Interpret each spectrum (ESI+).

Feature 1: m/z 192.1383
strong (>30%): 192.138 [C12H18NO+ (precursor)] 133.065 [C9H9O+ (C3H9N lost)]
medium (5-30%): 58.065 [C3H8N+] 105.070 [C8H9+ (C4H9NO lost)]
weak (<5%): 168.939
What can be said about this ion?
Composition C12H18NO+; not identified further. Elutes at 0.1 min.
Chance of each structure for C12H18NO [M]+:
(4-acetylphenyl)methyl-trimethylazanium, CC(=O)c1ccc(C[N+](C)(C)C)cc1, p=0.30
not listed, p=0.70

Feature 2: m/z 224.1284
strong (>30%): 224.128 [C12H18NO3+ (precursor)] 165.055 [C9H9O3+ (C3H9N lost)]
medium (5-30%): 93.070 [C7H9+] 121.065 [C8H9O+] 58.065 [C3H8N+] 79.054 [C6H7+] 60.081 [C3H10N+]
weak (<5%): 119.049 [C8H7O+] 91.054 [C7H7+] 200.972 182.902 155.975 177.956 159.969 141.959
What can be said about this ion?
Composition C12H18NO3+; not identified further. Elutes at 0.2 min.
Chance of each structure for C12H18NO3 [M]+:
tyrosine betaine, C[N+](C)(C)C(Cc1ccc(O)cc1)C(=O)O, p=0.10
C[N+](C)(C)CC(OC(=O)O)c1ccccc1 (in silico), p=0.05
not listed, p=0.85

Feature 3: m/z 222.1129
strong (>30%): 222.113 [C12H16NO3+ (precursor)] 178.122 [C11H16NO+ (CO2 lost)] 119.049 [C8H7O+] 58.065 [C3H8N+]
medium (5-30%): 163.039 [C9H7O3+ (C3H9N lost)] 135.044 [C8H7O2+ (C4H9NO lost)] 91.054 [C7H7+]
weak (<5%): 59.073 118.041 60.081 107.049 180.902
Best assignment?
Composition C12H16NO3+; not identified further. Elutes at 0.4 min.
Chance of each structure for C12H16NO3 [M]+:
C[N+](C)(C)CC(=O)c1ccc(C(=O)O)cc1 (in silico), p=0.09
C[N+](C)(C)C(C(=O)O)C(=O)c1ccccc1 (in silico), p=0.07
not listed, p=0.84

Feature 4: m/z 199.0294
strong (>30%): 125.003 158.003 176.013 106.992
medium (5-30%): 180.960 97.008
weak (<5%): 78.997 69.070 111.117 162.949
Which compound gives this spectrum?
No annotation. Elutes at 0.7 min.

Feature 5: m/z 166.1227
strong (>30%): 107.049 [C7H7O+ (C3H9N lost)] 166.123 [C10H16NO+ (precursor)]
medium (5-30%): 60.081 [C3H10N+] 120.081 [C8H10N+ (C2H6O lost)]
Annotation?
Composition C10H16NO+; not identified further. Elutes at 1.2 min.

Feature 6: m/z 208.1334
strong (>30%): 208.133 [C12H18NO2+ (precursor)] 149.060 [C9H9O2+ (C3H9N lost)]
medium (5-30%): 149.096 [C10H13O+ (C2H5NO lost)] 58.065 [C3H8N+] 60.081 [C3H10N+] 107.049 [C7H7O+]
weak (<5%): 84.960 131.085 105.070
Best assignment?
Composition C12H18NO2+; not identified further. Elutes at 1.2 min.

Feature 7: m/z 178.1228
strong (>30%): 178.122 [C11H16NO+ (precursor)] 119.049 [C8H7O+ (C3H9N lost)]
medium (5-30%): 58.065 [C3H8N+] 91.054 [C7H7+ (C4H9NO lost)]
weak (<5%): 133.065 [C9H9O+ (C2H7N lost)] 59.073
Best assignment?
Composition C11H16NO+; not identified further. Class: Benzene and substituted derivatives. Elutes at 1.2 min.
Chance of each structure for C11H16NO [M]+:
(3-formylphenyl)methyl-trimethylazanium, C[N+](C)(C)Cc1cccc(C=O)c1, p=0.09
(2-formylphenyl)methyl-trimethylazanium, C[N+](C)(C)Cc1ccccc1C=O, p=0.09
trimethyl(phenacyl)azanium, C[N+](C)(C)CC(=O)c1ccccc1, p=0.09
(4-formylphenyl)methyl-trimethylazanium, C[N+](C)(C)Cc1ccc(C=O)cc1, p=0.04
not listed, p=0.69

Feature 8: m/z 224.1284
strong (>30%): 224.128 [C12H18NO3+ (precursor)] 165.055 [C9H9O3+ (C3H9N lost)]
medium (5-30%): 93.070 [C7H9+] 159.969 121.065 [C8H9O+] 141.959 113.964 182.902 58.065 [C3H8N+] 79.054 [C6H7+] 60.081 [C3H10N+] 131.974
weak (<5%): 119.049 [C8H7O+] 200.972 91.054 [C7H7+] 72.937 155.975 90.948
What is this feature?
Composition C12H18NO3+; not identified further. Elutes at 1.3 min.

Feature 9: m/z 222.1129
strong (>30%): 222.113 [C12H16NO3+ (precursor)] 58.065 [C3H8N+] 178.122 [C11H16NO+ (CO2 lost)] 119.049 [C8H7O+]
medium (5-30%): 163.075 [C10H11O2+ (C2H5NO lost)] 163.039 [C9H7O3+ (C3H9N lost)] 135.044 [C8H7O2+ (C4H9NO lost)] 91.054 [C7H7+]
weak (<5%): 145.065 [C10H9O+ (C2H7NO2 lost)] 59.073 180.902 60.081 [C3H10N+] 118.041 181.026 157.973 139.963 111.968 119.086
Annotation?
Composition C12H16NO3+; not identified further. Elutes at 1.3 min.
Chance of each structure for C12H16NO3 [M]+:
C[N+](C)(C)CC(=O)c1ccc(C(=O)O)cc1 (in silico), p=0.09
C[N+](C)(C)C(C(=O)O)C(=O)c1ccccc1 (in silico), p=0.07
not listed, p=0.84

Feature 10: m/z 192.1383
strong (>30%): 192.138 [C12H18NO+ (precursor)] 133.065 [C9H9O+ (C3H9N lost)]
medium (5-30%): 58.065 [C3H8N+] 105.070 [C8H9+ (C4H9NO lost)]
Best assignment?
Composition C12H18NO+; not identified further. Elutes at 1.4 min.
Chance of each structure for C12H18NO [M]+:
(4-acetylphenyl)methyl-trimethylazanium, CC(=O)c1ccc(C[N+](C)(C)C)cc1, p=0.30
not listed, p=0.70

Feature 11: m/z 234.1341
strong (>30%): 217.107 [C10H17O5+ (NH3 lost)] 173.081 [C8H13O4+ (C2H7NO lost)]
medium (5-30%): 155.070 [C8H11O3+ (C2H9NO2 lost)] 111.044 [C6H7O2+] 129.054 [C6H9O3+] 199.096 [C10H15O4+ (H2O + NH3 lost)]
weak (<5%): 89.060 101.060
What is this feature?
Composition C10H20NO5+; not identified further. Elutes at 1.5 min.

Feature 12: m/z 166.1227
strong (>30%): 107.049 [C7H7O+ (C3H9N lost)]
medium (5-30%): 60.081 [C3H10N+] 166.123 [C10H16NO+ (precursor)]
What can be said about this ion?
Composition C10H16NO+; not identified further. Elutes at 2.2 min.

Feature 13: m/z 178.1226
strong (>30%): 178.122 [C11H16NO+ (precursor)] 119.049 [C8H7O+ (C3H9N lost)]
medium (5-30%): 58.065 [C3H8N+] 91.054 [C7H7+ (C4H9NO lost)]
weak (<5%): 59.073 113.964 147.963 131.974
What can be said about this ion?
Composition C11H16NO+; not identified further. Class: Benzene and substituted derivatives. Elutes at 2.3 min.
Chance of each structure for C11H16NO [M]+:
(3-formylphenyl)methyl-trimethylazanium, C[N+](C)(C)Cc1cccc(C=O)c1, p=0.16
(2-formylphenyl)methyl-trimethylazanium, C[N+](C)(C)Cc1ccccc1C=O, p=0.16
trimethyl(phenacyl)azanium, C[N+](C)(C)CC(=O)c1ccccc1, p=0.16
(4-formylphenyl)methyl-trimethylazanium, C[N+](C)(C)Cc1ccc(C=O)cc1, p=0.04
not listed, p=0.48

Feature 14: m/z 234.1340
strong (>30%): 97.065 [C6H9O+] 217.107 [C10H17O5+ (NH3 lost)] 139.075 [C8H11O2+ (C2H9NO3 lost)] 111.081 [C7H11O+]
medium (5-30%): 173.081 [C8H13O4+ (C2H7NO lost)] 155.070 [C8H11O3+ (C2H9NO2 lost)] 111.044 [C6H7O2+] 153.091 [C9H13O2+ (CH7NO3 lost)] 199.096 [C10H15O4+ (H2O + NH3 lost)] 125.096 [C8H13O+] 157.086 [C8H13O3+ (C2H7NO2 lost)] 171.101 [C9H15O3+ (CH5NO2 lost)]
weak (<5%): 129.055 [C6H9O3+] 95.086 89.060 175.076 175.977 109.101
What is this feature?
Composition C10H20NO5+; not identified further. Elutes at 2.3 min.

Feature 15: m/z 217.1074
strong (>30%): 217.107 [C10H17O5+ (precursor)] 173.081 [C8H13O4+ (C2H4O lost)] 155.070 [C8H11O3+ (C2H6O2 lost)] 111.044 [C6H7O2+] 97.065 [C6H9O+]
medium (5-30%): 111.081 [C7H11O+] 129.055 [C6H9O3+ (C4H8O2 lost)] 89.060 [C4H9O2+] 101.060 [C5H9O2+] 83.049 [C5H7O+] 199.096 [C10H15O4+ (H2O lost)] 139.075 [C8H11O2+ (C2H6O3 lost)] 55.054 [C4H7+]
weak (<5%): 127.075 [C7H11O2+ (C3H6O3 lost)] 85.065 125.096 83.086 89.023
Which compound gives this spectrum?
Composition C10H17O5+; not identified further. Elutes at 2.3 min.

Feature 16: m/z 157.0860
strong (>30%): 97.065 [C6H9O+ (C2H4O2 lost)] 87.044 [C4H7O2+ (C4H6O lost)] 111.081 [C7H11O+ (CH2O2 lost)] 157.086 [C8H13O3+ (precursor)]
medium (5-30%): 99.044 [C5H7O2+ (C3H6O lost)] 139.075 [C8H11O2+ (H2O lost)] 95.086 [C7H11+ (CH2O3 lost)] 93.070 [C7H9+ (CH2O2 + H2O lost)] 83.086 [C6H11+ (C2H2O3 lost)] 115.964 115.076 [C6H11O2+ (C2H2O lost)] 69.070 [C5H9+ (C3H4O3 lost)] 113.060 [C6H9O2+ (C2H4O lost)]
weak (<5%): 55.054 [C4H7+] 133.974 95.049 67.054 121.065
Best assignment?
Composition C8H13O3+; not identified further. Elutes at 2.4 min.

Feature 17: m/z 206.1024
strong (>30%): 171.065 [C8H11O4+ (H2O + NH3 lost)] 189.076 [C8H13O5+ (NH3 lost)]
medium (5-30%): 147.080 125.060 [C7H9O2+ (CH7NO3 lost)] 111.044 [C6H7O2+ (C2H9NO3 lost)] 153.055 [C8H9O3+ (2 H2O + NH3 lost)] 135.044 [C8H7O2+ (H9NO3 lost)] 58.065 143.070 [C7H11O3+ (CH5NO2 lost)] 101.060 [C5H9O2+]
weak (<5%): 161.081 103.039 206.102 [C8H16NO5+ (precursor)] 107.050 109.065 60.081
What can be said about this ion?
Likely formula C8H12O5 ([M+NH4]+, ion C8H16NO5+). Elutes at 2.5 min.

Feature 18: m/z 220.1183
strong (>30%): 97.065 [C6H9O+] 161.060 115.076 [C6H11O2+] 133.065
medium (5-30%): 58.065 185.081 [C9H13O4+ (H2O + NH3 lost)] 143.070 [C7H11O3+ (C2H7NO2 lost)] 60.081 167.071 [C9H11O3+ (2 H2O + NH3 lost)] 139.075 [C8H11O2+ (CH7NO3 lost)] 105.070 [C8H9+] 127.039 [C6H7O3+ (C3H11NO2 lost)] 117.070 111.081 [C7H11O+] 203.091 [C9H15O5+ (NH3 lost)]
weak (<5%): 101.060 [C5H9O2+] 157.086 [C8H13O3+ (CH5NO2 lost)] 125.060 [C7H9O2+ (C2H9NO3 lost)]
Annotation?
Composition C9H18NO5+; not identified further. Elutes at 2.6 min.

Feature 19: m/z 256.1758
strong (>30%): 89.060 [C4H9O2+ (*CCOCCO)] 239.149 [C10H23O6+ (NH3 lost)] 133.086
medium (5-30%): 177.112 [C8H17O4+ (*CCOCCOCCOCCO)] 151.097 [C6H15O4+ (*OCCOCCOCCO)]
weak (<5%): 195.122
Annotation?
pentaethylene glycol, OCCOCCOCCOCCOCCO; C10H22O6, [M+NH4]+. No standard was run. Class: Organooxygen compounds. Elutes at 2.7 min.
Chance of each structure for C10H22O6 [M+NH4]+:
pentaethylene glycol, OCCOCCOCCOCCOCCO, p=0.91
not listed, p=0.09

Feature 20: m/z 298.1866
strong (>30%): 87.044 [C4H7O2+] 253.128 [C10H21O7+ (C2H7N lost)]
medium (5-30%): 103.039 [C4H7O3+] 133.086 207.123 [C9H19O5+ (C3H9NO2 lost)] 175.097 89.060 [C4H9O2+] 131.071 [C6H11O3+] 235.118 [C10H19O6+ (C2H9NO lost)] 298.187 [C12H28NO7+ (precursor)] 121.086 [C5H13O3+] 263.150 [C12H23O6+ (H2O + NH3 lost)] 147.065 [C6H11O4+] 59.049 [C3H7O+]
weak (<5%): 243.794 158.819 128.042 81.937
Best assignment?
Likely formula C12H24O7 ([M+NH4]+, ion C12H28NO7+). Class: Carboxylic acids and derivatives. Elutes at 2.7 min.
Chance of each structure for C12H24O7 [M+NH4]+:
CCOC(=O)COCCOCCOCCOCCO, p=0.48
not listed, p=0.52

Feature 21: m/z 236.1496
strong (>30%): 155.107 [C9H15O2+ (CH7NO3 lost)] 97.065 [C6H9O+] 183.101 [C10H15O3+ (2 H2O + NH3 lost)] 201.112 [C10H17O4+ (H2O + NH3 lost)] 95.086 [C7H11+] 165.091 [C10H13O2+ (H9NO3 lost)] 177.055
medium (5-30%): 137.096 [C9H13O+ (CH9NO4 lost)] 109.101 [C8H13+] 147.080 [C10H11O+ (H11NO4 lost)] 177.091 192.138 133.065 [C9H9O+] 58.065 115.075 [C6H11O2+] 219.125 60.081 149.060
Identity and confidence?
Likely formula C10H18O5 ([M+NH4]+, ion C10H22NO5+). Elutes at 2.7 min.

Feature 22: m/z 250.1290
strong (>30%): 169.086 [C9H13O3+ (CH7NO3 lost)] 109.065 [C7H9O+] 187.096 [C9H15O4+ (CH5NO2 lost)]
medium (5-30%): 191.070 233.103 [C10H17O6+ (NH3 lost)] 215.092 [C10H15O5+ (H2O + NH3 lost)] 127.075 [C7H11O2+] 155.070 [C8H11O3+ (C2H9NO3 lost)] 151.075 [C9H11O2+ (CH9NO4 lost)] 81.070 [C6H9+] 191.106 123.081 [C8H11O+] 145.086 [C7H13O3+] 115.075 [C6H11O2+] 58.065 113.060 [C6H9O2+] 137.060 [C8H9O2+] 147.080
What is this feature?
Likely formula C10H16O6 ([M+NH4]+, ion C10H20NO6+). Elutes at 2.7 min.

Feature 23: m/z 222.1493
strong (>30%): 163.075 [C10H11O2+ (C3H9N lost)] 222.149 [C13H20NO2+ (precursor)] 58.065 [C3H8N+]
medium (5-30%): 178.122 [C11H16NO+ (C2H4O lost)] 119.049 [C8H7O+] 145.065 [C10H9O+ (C3H11NO lost)] 119.086 [C9H11+] 163.039 91.054 [C7H7+]
weak (<5%): 135.044 117.070 60.081
Which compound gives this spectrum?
Composition C13H20NO2+; not identified further. Elutes at 2.8 min.

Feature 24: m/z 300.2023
strong (>30%): 89.060 [C4H9O2+ (*CCOCCO)] 133.086 283.175 [C12H27O7+ (NH3 lost)]
medium (5-30%): 177.112
weak (<5%): 195.122 239.149
Annotation?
Hexaethylene glycol, OCCOCCOCCOCCOCCOCCO; C12H26O7, [M+NH4]+. No standard was run. Elutes at 2.8 min.
Chance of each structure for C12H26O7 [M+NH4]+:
Hexaethylene glycol, OCCOCCOCCOCCOCCOCCO, p=0.95
not listed, p=0.05

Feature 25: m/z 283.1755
strong (>30%): 89.060 [C4H9O2+ (*CCOCCO)] 133.086
medium (5-30%): 283.175 [C12H27O7+ (precursor)] 177.112 [C8H17O4+ (*CCOCCOCCOCCO)]
weak (<5%): 195.122 [C8H19O5+ (*OCCOCCOCCOCCO)] 239.149 [C10H23O6+ (C2H4O lost)]
What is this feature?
Level 2: Hexaethylene glycol | C12H26O7 | [M+H]+ | OCCOCCOCCOCCOCCOCCO Stereochemistry is not determined. Co-elutes with scan 24, which gives this ion as a fragment: possibly formed in the source. Elutes at 2.8 min.

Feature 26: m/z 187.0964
strong (>30%): 129.055 [C6H9O3+ (C3H6O lost)] 119.975 123.081 [C8H11O+ (CH2O2 + H2O lost)] 170.118 109.065 [C7H9O+ (C2H6O3 lost)] 95.086 [C7H11+ (C2H4O4 lost)] 81.070 [C6H9+] 88.022 169.086 [C9H13O3+ (H2O lost)] 151.076 [C9H11O2+ (2 H2O lost)]
medium (5-30%): 111.044 [C6H7O2+ (C3H8O2 lost)] 83.049 [C5H7O+] 118.968 107.086 [C8H11+ (CH4O4 lost)] 116.952 97.065 [C6H9O+ (C3H6O3 lost)] 181.951 123.117
Identity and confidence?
Composition C9H15O4+; not identified further. Elutes at 2.9 min.

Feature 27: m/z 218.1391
strong (>30%): 123.081 [C8H11O+ (C2H9NO3 lost)] 183.102 [C10H15O3+ (H2O + NH3 lost)]
medium (5-30%): 95.086 [C7H11+] 201.112 [C10H17O4+ (NH3 lost)] 103.039 [C4H7O3+] 119.086 [C9H11+ (CH9NO4 lost)] 165.091 [C10H13O2+ (2 H2O + NH3 lost)] 174.084 156.074 99.081 [C6H11O+] 176.972 137.096 [C9H13O+ (CH7NO3 lost)]
weak (<5%): 159.080 194.982 112.047 121.101 [C9H13+ (CH7NO4 lost)] 127.075 [C7H11O2+ (C3H9NO2 lost)] 128.951
Annotation?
Likely formula C10H16O4 ([M+NH4]+, ion C10H20NO4+). Elutes at 2.9 min.

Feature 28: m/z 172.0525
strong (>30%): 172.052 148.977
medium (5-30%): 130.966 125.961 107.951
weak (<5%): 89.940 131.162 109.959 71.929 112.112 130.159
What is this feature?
Unknown. Elutes at 2.9 min.

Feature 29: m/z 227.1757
strong (>30%): 114.092 [C6H12NO+] 100.112 [C6H14N+] 227.176 [C12H23N2O2+ (precursor)]
medium (5-30%): 209.165 [C12H21N2O+ (H2O lost)]
weak (<5%): 191.106 83.086 167.070 55.054 209.118
Annotation?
Composition C12H23N2O2+; not identified further. Elutes at 2.9 min.

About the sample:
Study organism: Cyanobacteria
MS platform: Q Exactive
Study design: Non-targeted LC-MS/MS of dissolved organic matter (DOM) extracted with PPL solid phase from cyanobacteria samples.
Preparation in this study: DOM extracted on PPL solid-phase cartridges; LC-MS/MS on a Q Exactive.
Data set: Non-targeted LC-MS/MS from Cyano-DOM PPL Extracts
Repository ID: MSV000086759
